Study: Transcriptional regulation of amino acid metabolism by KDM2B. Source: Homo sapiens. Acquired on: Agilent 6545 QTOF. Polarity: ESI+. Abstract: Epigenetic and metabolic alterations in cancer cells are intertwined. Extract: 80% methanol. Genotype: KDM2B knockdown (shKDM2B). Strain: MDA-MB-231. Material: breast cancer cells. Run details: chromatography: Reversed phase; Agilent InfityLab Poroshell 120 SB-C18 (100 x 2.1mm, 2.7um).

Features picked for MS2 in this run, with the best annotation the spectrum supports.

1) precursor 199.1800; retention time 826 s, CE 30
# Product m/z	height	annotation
55.0551	4
57.0708	8	C4H9+
61.0405	3
67.0551	4
69.0706	19	C5H9+
71.0498	7	C4H7O+
72.0452	10	C3H6NO+
73.0408	29	C2H5N2O+
74.0970	100	C4H12N+
75.1004	3
81.0705	12	C6H9+
83.0860	21	C6H11+
85.0652	7	C5H9O+
93.0707	6	C7H9+
95.0862	7	C7H11+
97.1016	10	C7H13+
99.0807	5	C6H11O+
100.0759	32	C5H10NO+ (loss of C6H13N)
104.9490	4
106.9638	15
107.0858	6	C8H11+ (loss of C3H12N2O)
109.1013	4	C8H13+ (loss of C3H10N2O)
111.1174	11	C8H15+ (loss of C3H8N2O)
117.1025	4
121.1022	8	C9H13+ (loss of C2H10N2O)
123.0802	7
125.0965	6	C8H13O+ (loss of C3H10N2)
134.9597	4
135.1174	3
139.1127	4	C9H15O+ (loss of C2H8N2)
152.9697	12
153.0920	4
163.1481	9
181.1582	9
182.1894	4
199.1807	88	C11H23N2O+ (precursor)
Best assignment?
C11H23N2O+; most likely C11H22N2O as [M+H]+. No structure assigned.
Ranked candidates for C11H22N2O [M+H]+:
- 3-cyclohexyl-1,1-diethylurea, CCN(CC)C(=O)NC1CCCCC1 (10%)
- not listed (90%)

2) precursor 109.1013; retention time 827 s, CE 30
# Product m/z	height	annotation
67.0552	100	C5H7+ (loss of C3H6)
79.0549	12	C6H7+ (loss of C2H6)
81.0706	37	C6H9+ (loss of C2H4)
82.0656	13
109.1013	75	C8H13+ (precursor)
Which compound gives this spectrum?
Ion formula C8H13+; adduct and structure open.

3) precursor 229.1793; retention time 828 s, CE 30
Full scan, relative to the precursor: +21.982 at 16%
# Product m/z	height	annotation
55.0551	6	C4H7+
57.0708	5	C4H9+
58.0659	5
67.0551	7	C5H7+
69.0706	21	C5H9+
71.0498	7	C4H7O+
73.0656	14	C4H9O+
81.0707	19	C6H9+
83.0861	18	C6H11+
85.0652	5	C5H9O+
88.0762	6
93.0707	4
95.0861	56	C7H11+
96.0895	4
97.1015	14	C7H13+
105.0705	4
109.1012	33	C8H13+
110.1058	3
111.1174	18	C8H15+
113.0966	3
119.0864	6	C9H11+
121.1022	4
123.1178	7	C9H15+
133.1010	5	C10H13+ (loss of C3H12O3)
135.1174	3
137.0963	4
147.1176	3
149.1336	3
151.1487	100	C11H19+ (loss of C2H6O3)
152.1513	9
155.1058	3
161.1334	3
169.1599	7	C11H21O+ (loss of C2H4O2)
175.1494	10	C13H19+ (loss of 3 H2O)
193.1593	5	C13H21O+ (loss of 2 H2O)
212.1645	6
What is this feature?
C13H25O3+; most likely C13H24O3 as [M+H]+. No structure assigned.

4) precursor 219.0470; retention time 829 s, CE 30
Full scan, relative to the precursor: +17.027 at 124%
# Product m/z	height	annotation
53.0395	28	C4H5+
57.0708	4
58.0663	3
59.0501	5
71.0498	3
77.0390	4	C6H5+ phenyl
81.0339	3
83.0861	3
95.0495	11	C6H7O+
97.0653	4
101.8940	2
105.0451	16
125.0607	2
135.0817	5
137.1069	9
141.0008	100	C6H5O2S+ (piece *S(=O)(=O)c1ccccc1)
149.0956	7
154.0450	2
159.1175	3
163.0772	4
173.1328	2
177.0907	2
201.1278	8
205.1589	3
219.0485	74	C12H11O2S+ (precursor)
Best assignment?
Best structure, with high confidence: Diphenylsulfone, O=S(=O)(c1ccccc1)c1ccccc1 (C12H10O2S, [M+H]+). Likely class: Benzene and substituted derivatives.
Ranked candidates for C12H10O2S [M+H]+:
- Diphenylsulfone, O=S(=O)(c1ccccc1)c1ccccc1 (91%)
- not listed (9%)

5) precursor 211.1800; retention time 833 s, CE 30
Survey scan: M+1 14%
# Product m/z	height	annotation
57.0710	8	C4H9+
58.0659	4	C3H8N+
61.0405	4
69.0706	9	C5H9+
71.0862	4	C5H11+
73.0402	14	C2H5N2O+
81.0707	12	C6H9+
83.0861	7	C6H11+
84.0819	3	C5H10N+
91.0551	3	C7H7+
93.0707	3	C7H9+
95.0861	36	C7H11+
97.0653	2	C6H9O+
98.0975	6	C6H12N+
105.0337	6	C7H5O+
107.0858	3	C8H11+
109.1013	16	C8H13+
111.0809	3	C7H11O+
113.0601	3
119.0852	2	C9H11+ (loss of C3H12N2O)
123.0802	4	C8H11O+ (loss of C4H12N2)
127.0866	2	C6H11N2O+ (loss of C6H12)
133.1010	3	C10H13+ (loss of C2H10N2O)
135.1174	3	C10H15+ (loss of C2H8N2O)
137.0963	3	C9H13O+ (loss of C3H10N2)
141.1024	6	C7H13N2O+ (loss of C5H10)
147.1176	3	C11H15+ (loss of CH8N2O)
151.1487	31	C11H19+ (loss of CH4N2O)
155.1186	3	C8H15N2O+ (loss of C4H8)
165.0906	4
168.1749	49	C11H22N+ (loss of HNCO)
169.1786	2
175.1488	4
193.1236	4
194.1536	3
211.1802	100	C12H23N2O+ (precursor)
What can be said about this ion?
C12H23N2O+; most likely C12H22N2O as [M+H]+. No structure assigned.

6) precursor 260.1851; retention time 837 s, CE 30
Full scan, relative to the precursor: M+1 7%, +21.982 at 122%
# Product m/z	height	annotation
57.0708	31	C4H9+
67.0551	9	C5H7+
69.0706	49	C5H9+
71.0868	9	C5H11+
75.9332	7
81.0706	21	C6H9+
83.0861	47	C6H11+
88.0760	56	C4H10NO+
93.0698	8	C7H9+
95.0863	65	C7H11+
97.1016	23	C7H13+
101.0602	33	C5H9O2+
106.0870	74	C4H12NO2+
109.1014	48	C8H13+
123.1165	9	C9H15+
149.1336	12	C11H17+
151.1488	100	C11H19+
167.1436	16	C11H19O+ (loss of C2H7NO3)
199.1700	23	C12H23O2+ (loss of CH3NO2)
227.1830	7
242.1944	9
Best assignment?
Ion formula C13H26NO4+; adduct and structure open.

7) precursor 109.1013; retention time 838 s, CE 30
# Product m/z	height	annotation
67.0550	100	C5H7+ (loss of C3H6)
79.0549	15	C6H7+ (loss of C2H6)
80.0509	10
81.0706	37	C6H9+ (loss of C2H4)
109.1012	77	C8H13+ (precursor)
Annotation?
Ion formula C8H13+; adduct and structure open.

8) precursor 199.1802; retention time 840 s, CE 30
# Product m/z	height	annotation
55.0551	4	C4H7+
57.0708	6	C4H9+
61.0405	4
67.0551	4
69.0707	19	C5H9+
71.0498	5	C4H7O+
72.0451	7	C3H6NO+
73.0408	32	C2H5N2O+
74.0971	100	C4H12N+
79.0549	3
81.0706	9	C6H9+
83.0861	16	C6H11+
85.0659	4	C5H9O+
93.0707	5	C7H9+
95.0863	9	C7H11+
97.0653	7	C6H9O+
100.0760	29	C5H10NO+ (loss of C6H13N)
104.9480	5
106.9640	14
107.0858	6	C8H11+ (loss of C3H12N2O)
111.1175	9	C8H15+ (loss of C3H8N2O)
117.1025	3
121.1021	7	C9H13+ (loss of C2H10N2O)
123.0802	4
125.0965	3
134.9582	5
135.1174	5	C10H15+ (loss of CH8N2O)
137.1328	3
139.1127	3
152.9698	10
153.0920	3
163.1483	5
167.0698	5
181.1581	5
182.1544	4
199.1807	82	C11H23N2O+ (precursor)
Identity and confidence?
C11H23N2O+; most likely C11H22N2O as [M+H]+. No structure assigned.
Ranked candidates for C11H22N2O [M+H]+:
- 3-cyclohexyl-1,1-diethylurea, CCN(CC)C(=O)NC1CCCCC1 (10%)
- not listed (90%)

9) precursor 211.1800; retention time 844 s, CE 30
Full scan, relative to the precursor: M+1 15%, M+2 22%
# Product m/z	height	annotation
57.0708	6	C4H9+
61.0405	3
67.0551	2
69.0707	7	C5H9+
71.0868	5	C5H11+
73.0406	11	C2H5N2O+
81.0705	18	C6H9+
83.0861	4	C6H11+
85.0652	3
93.0707	2
95.0861	66	C7H11+
98.0975	4	C6H12N+
99.0442	2
105.0337	2
107.0858	4	C8H11+
109.1013	17	C8H13+
111.0809	2
113.0715	4	C5H9N2O+ (loss of C7H14)
119.0864	2
121.1022	2
123.1178	5	C9H15+ (loss of C3H8N2O)
127.0866	3	C6H11N2O+ (loss of C6H12)
133.1024	2
135.1174	3	C10H15+ (loss of C2H8N2O)
137.0963	5	C9H13O+ (loss of C3H10N2)
141.1024	5	C7H13N2O+ (loss of C5H10)
147.1159	3
149.1336	2
151.1486	37	C11H19+ (loss of CH4N2O)
152.1531	2
155.1186	2
168.1746	21	C11H22N+ (loss of HNCO)
169.1807	2
175.1466	2
193.1236	3
211.1802	100	C12H23N2O+ (precursor)
Identity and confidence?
C12H23N2O+; most likely C12H22N2O as [M+H]+. No structure assigned.

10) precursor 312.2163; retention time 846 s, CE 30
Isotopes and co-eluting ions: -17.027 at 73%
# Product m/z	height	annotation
55.0551	15	C4H7+
57.0708	41	C4H9+
67.0551	12	C5H7+
69.0706	23	C5H9+
71.0498	15	C4H7O+
81.0706	27	C6H9+
83.0861	25	C6H11+
91.0551	74	C7H7+
95.0862	38	C7H11+
97.1016	20	C7H13+
107.0858	17	C8H11+
109.1013	69	C8H13+
111.1176	14	C8H15+
121.1010	24	C9H13+
123.1178	39	C9H15+
125.0965	12	C8H13O+
127.1111	13
128.9730	11
135.1174	28	C10H15+
137.0598	51	C8H9O2+
143.1075	15	C8H15O2+
149.0231	25	C8H5O3+
149.1318	24
165.0536	58
183.0649	49	C9H11O4+
191.1809	21	C14H23+
201.8902	12
209.1170	100	C12H17O3+
210.1218	17
221.1171	12
231.2110	23
237.1136	47
238.1176	38
249.2218	11
265.8755	12
299.0613	59
What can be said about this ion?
C17H30NO4+; most likely C17H26O4 as [M+NH4]+. No structure assigned.
Ranked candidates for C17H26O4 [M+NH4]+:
- ditert-butyl bicyclo[2.2.1]hept-1(6)-ene-2,3-dicarboxylate, CC(C)(C)OC(=O)C1C2=CCC(C2)C1C(=O)OC(C)(C)C (10%)
- dibutan-2-yl bicyclo[2.2.1]hept-5-ene-2,3-dicarboxylate, CCC(C)OC(=O)C1C2C=CC(C2)C1C(=O)OC(C)CC (4%)
- CC(C)COC(=O)C1C2C=CC(C2)C1C(=O)OCC(C)C (3%)
- not listed (83%)

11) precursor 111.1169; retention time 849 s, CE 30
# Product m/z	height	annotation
55.0551	49	C4H7+ (loss of C4H8)
69.0706	100	C5H9+ (loss of C3H6)
78.9956	13
80.0142	18
83.0861	26	C6H11+ (loss of C2H4)
What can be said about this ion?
Ion formula C8H15+; adduct and structure open.

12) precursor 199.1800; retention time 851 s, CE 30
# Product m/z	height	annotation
55.0551	6	C4H7+
57.0708	9	C4H9+
67.0551	4	C5H7+
69.0706	69	C5H9+
71.0498	8	C4H7O+
72.0451	9	C3H6NO+
73.0408	30	C2H5N2O+
74.0971	100	C4H12N+
75.1004	4
81.0706	10	C6H9+
83.0861	27	C6H11+
85.0659	5	C5H9O+
93.0707	6	C7H9+
95.0862	7	C7H11+
97.1017	9	C7H13+
100.0759	32	C5H10NO+ (loss of C6H13N)
104.9490	5
106.9638	19
107.0858	4	C8H11+ (loss of C3H12N2O)
109.1013	4
111.1174	55	C8H15+ (loss of C3H8N2O)
120.9797	3
121.1003	8
123.1178	6	C9H15+ (loss of C2H8N2O)
125.0965	4
132.9424	3
134.9597	9
135.1174	3
139.1111	4
152.9700	12
153.0902	3
163.1481	9
181.1604	5
182.1917	5
185.0566	4
199.1807	84	C11H23N2O+ (precursor)
Best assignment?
C11H23N2O+; most likely C11H22N2O as [M+H]+. No structure assigned. Likely class: Organic carbonic acids and derivatives.
Ranked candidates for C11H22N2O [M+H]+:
- 3-cyclohexyl-1,1-diethylurea, CCN(CC)C(=O)NC1CCCCC1 (16%)
- not listed (84%)

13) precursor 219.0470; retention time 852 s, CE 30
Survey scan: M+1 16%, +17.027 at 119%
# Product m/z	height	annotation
53.0395	24	C4H5+
57.0708	6
59.0497	4
69.0706	3
77.0390	4	C6H5+ phenyl
81.0706	2
87.0442	2
95.0502	13	C6H7O+
105.0449	13
112.1208	2
135.1174	3
137.1069	11
141.0008	100	C6H5O2S+ (piece *S(=O)(=O)c1ccccc1)
142.0033	3
159.1175	2
161.0965	2
201.1278	3
203.1421	2
219.0485	72	C12H11O2S+ (precursor)
Which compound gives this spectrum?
Best structure, with high confidence: Diphenylsulfone, O=S(=O)(c1ccccc1)c1ccccc1 (C12H10O2S, [M+H]+).
Ranked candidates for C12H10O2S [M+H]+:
- Diphenylsulfone, O=S(=O)(c1ccccc1)c1ccccc1 (92%)
- not listed (8%)

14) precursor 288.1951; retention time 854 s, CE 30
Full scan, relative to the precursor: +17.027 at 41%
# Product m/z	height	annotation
53.0394	5	C4H5+
57.0708	7	C4H9+
69.0706	9	C5H9+
71.0862	5	C5H11+
73.0295	6	C3H5O2+
81.0706	14	C6H9+
83.0868	6	C6H11+
84.1112	5
85.0652	5	C5H9O+
91.0551	6	C7H7+
93.0707	8	C7H9+
95.0862	14	C7H11+
97.1016	6	C7H13+
107.0493	26	C7H7O+
109.1013	15	C8H13+
111.1176	7	C8H15+
116.0709	20
119.0864	100	C9H11+
121.1010	8	C9H13+
135.0802	35	C9H11O+
169.1223	6	C10H17O2+
176.1490	5
226.1795	10
285.8629	7
Best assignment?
Ion formula C18H26NO2+; adduct and structure open.

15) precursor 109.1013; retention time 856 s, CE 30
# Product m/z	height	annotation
55.0555	16
55.9373	16
67.0551	95	C5H7+ (loss of C3H6)
79.0549	20	C6H7+ (loss of C2H6)
81.0706	52	C6H9+ (loss of C2H4)
109.1012	100	C8H13+ (precursor)
Annotation?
Ion formula C8H13+; adduct and structure open.

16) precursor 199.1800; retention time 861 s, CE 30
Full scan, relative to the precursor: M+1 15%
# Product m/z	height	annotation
55.0551	8	C4H7+
57.0708	6	C4H9+
61.0405	4
67.0551	3
69.0707	30	C5H9+
69.9040	10
71.0498	5	C4H7O+
72.0451	11	C3H6NO+
73.0407	30	C2H5N2O+
74.0971	100	C4H12N+
81.0707	11	C6H9+
83.0860	22	C6H11+
85.0652	4
93.0707	4
95.0862	8	C7H11+
97.1017	11	C7H13+
100.0759	31	C5H10NO+ (loss of C6H13N)
104.9490	4
106.9640	18
107.0858	6	C8H11+ (loss of C3H12N2O)
109.1024	3
111.1174	18	C8H15+ (loss of C3H8N2O)
117.1025	3
121.1009	7	C9H13+ (loss of C2H10N2O)
123.0802	4
125.0965	5	C8H13O+ (loss of C3H10N2)
134.9583	9
135.1174	3
139.0754	4
152.9695	13
153.1639	2
163.1483	5
167.0698	3
181.1605	5
182.1917	4
199.1807	89	C11H23N2O+ (precursor)
Best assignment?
C11H23N2O+; most likely C11H22N2O as [M+H]+. No structure assigned.
Ranked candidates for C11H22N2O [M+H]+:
- 3-cyclohexyl-1,1-diethylurea, CCN(CC)C(=O)NC1CCCCC1 (10%)
- not listed (90%)

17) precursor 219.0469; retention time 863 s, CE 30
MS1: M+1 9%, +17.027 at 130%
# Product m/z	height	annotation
53.0395	24	C4H5+
57.0708	5
58.0663	2
59.0501	2
72.0451	2
77.0390	3
81.0339	3
83.0861	5
95.0493	17	C6H7O+
97.0653	3
103.0579	2
105.0451	13
121.1010	3
135.1174	3
137.1068	16
141.0008	100	C6H5O2S+ (piece *S(=O)(=O)c1ccccc1)
142.0033	3
165.0926	3
173.0961	2
176.1446	2
177.1287	2
201.1116	2
203.1449	3
205.1589	2
219.0485	80	C12H11O2S+ (precursor)
What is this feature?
Best structure, with high confidence: Diphenylsulfone, O=S(=O)(c1ccccc1)c1ccccc1 (C12H10O2S, [M+H]+).
Ranked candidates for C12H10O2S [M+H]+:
- Diphenylsulfone, O=S(=O)(c1ccccc1)c1ccccc1 (91%)
- not listed (9%)

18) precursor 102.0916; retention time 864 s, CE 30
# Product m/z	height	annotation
57.0708	6	C4H9+ (loss of CH3NO)
58.0659	38	C3H8N+ (loss of C2H4O)
72.0817	17	C4H10N+ (loss of CH2O)
74.0970	100	C4H12N+ (loss of CO)
Best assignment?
Ion formula C5H12NO+; adduct and structure open.
